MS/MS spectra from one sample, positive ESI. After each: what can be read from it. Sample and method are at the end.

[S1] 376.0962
Minor, 5-20%	181.0055 [C7H5N2O2S+ loss of C10H13NO3], 201.1235, 163.0624, 135.0691, 166.0683, 180.0649 [C9H10NO3+ loss of C8H8N2O2S], 107.0714 [C4H11O3+]
Major, 20-50%	376.0967 [C17H18N3O5S+ precursor], 181.0719, 343.1156, 150.0513 [C3H8N3O4+]
Dominant, 50-100%	165.0652 [C8H9N2O2+], 212.0380 [C9H10NO3S+ loss of C8H8N2O2], 196.0298
Result: Ion C17H18N3O5S+, likely [M+H]+ of C17H17N3O5S; structure open. (p = 0.92). Observed at 2.4 min.

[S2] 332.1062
Trace, 0-5%	166.0861 [C9H12NO2+ loss of C7H6N2OS], 121.0869
Minor, 5-20%	138.0910 [C8H12NO+ loss of C8H6N2O2S], 299.1260, 123.0676, 332.1071 [C16H18N3O3S+ precursor], 284.1034 [C15H14N3O3+ loss of CH4S], 199.0605, 139.0757 [C8H11O2+ loss of C8H7N3OS], 167.0931, 136.0742 [C8H10NO+ loss of C8H8N2O2S]
Major, 20-50%	135.0548 [C7H7N2O+ loss of C9H11NO2S], 152.0699 [C8H10NO2+ loss of C8H8N2OS]
Dominant, 50-100%	198.0580 [C9H12NO2S+ loss of C7H6N2O]
Result: Ion C16H18N3O3S+, likely [M+H]+ of C16H17N3O3S; structure open. (p = 0.98). Observed at 2.6 min.
Structure candidates for C16H17N3O3S [M+H]+, most likely first: COc1c(CO)cnc(CSc2nc3ccc(O)cc3[nH]2)c1C (in silico) (0.15) | COc1c(C)cnc(CSc2nc3ccc(O)cc3[nH]2)c1OC (0.08) | none of these (0.77)

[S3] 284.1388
Trace, 0-5%	240.1155, 241.1185, 220.1354
Minor, 5-20%	268.1073 [C15H14N3O2+ loss of CH4], 120.0811 [C8H10N+ loss of C8H8N2O2], 148.0629, 226.0984, 253.1134, 147.0556 [C8H7N2O+ loss of C8H11NO], 150.0903 [C9H12NO+ loss of C7H6N2O]
Major, 20-50%	269.1153, 252.1127 [C15H14N3O+ loss of CH4O], 254.0912 [C14H12N3O2+ loss of C2H6]
Dominant, 50-100%	284.1395 [C16H18N3O2+ precursor]
Result: Ion C16H18N3O2+, likely [M+H]+ of C16H17N3O2; structure open. (p = 0.95). Observed at 2.6 min.
Structure candidates for C16H17N3O2 [M+H]+, most likely first: COc1c(C)cnc(Cc2nc3ccc(O)cc3[nH]2)c1C (in silico) (0.20) | COc1ccc2nc(Cc3[nH]cc(C)c(=O)c3C)[nH]c2c1 (0.06) | none of these (0.74)

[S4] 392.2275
Minor, 5-20%	95.0864 [C7H11+], 154.1240, 263.1469, 136.0735, 86.0960 [C5H12N+], 167.1266, 156.0781, 250.1435
Major, 20-50%	374.2177 [C18H32NO7+ loss of H2O], 356.2057 [C18H30NO6+ loss of 2 H2O], 196.1329 [C11H18NO2+ loss of C7H16O6], 120.0797 [C8H10N+]
Dominant, 50-100%	262.1410 [C15H20NO3+ loss of C3H14O5], 166.1214 [C10H16NO+]
Result: Formula only (level 4): C18H33NO8, [M+H]+. Observed at 2.7 min.

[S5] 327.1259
Minor, 5-20%	258.1244, 281.0908, 278.0684
Major, 20-50%	277.0651, 257.1194, 282.0852, 294.0834, 298.0995 [C18H17ClNO+ loss of CH3N], 265.0654, 309.1150 [C19H18ClN2+ loss of H2O], 310.0994 [C19H17ClNO+ loss of NH3]
Dominant, 50-100%	280.0880 [C18H15ClN+ loss of CH5NO], 292.0878 [C19H15ClN+ loss of H2O + NH3], 275.1300
Result: Ion C19H20ClN2O+, likely [M+H]+ of C19H19ClN2O; structure open. (p = 0.94). Observed at 2.7 min.
Structure candidates for C19H19ClN2O [M+H]+, most likely first: OC1Cc2cccnc2C(=C2CCNCC2)c2ccc(Cl)cc21 (0.18) | OC1Cc2cc(Cl)ccc2C(=C2CCNCC2)c2ncccc21 (0.15) | none of these (0.67)

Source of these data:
Sample origin: Homo sapiens
MS platform: maXis
Preparation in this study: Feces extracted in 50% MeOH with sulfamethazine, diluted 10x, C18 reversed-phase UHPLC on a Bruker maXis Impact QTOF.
Treatment: no buffer
Extract: 50% methanol
Method: C18 RP-UHPLC, Bruker maXis Impact
Material: feces
Clinical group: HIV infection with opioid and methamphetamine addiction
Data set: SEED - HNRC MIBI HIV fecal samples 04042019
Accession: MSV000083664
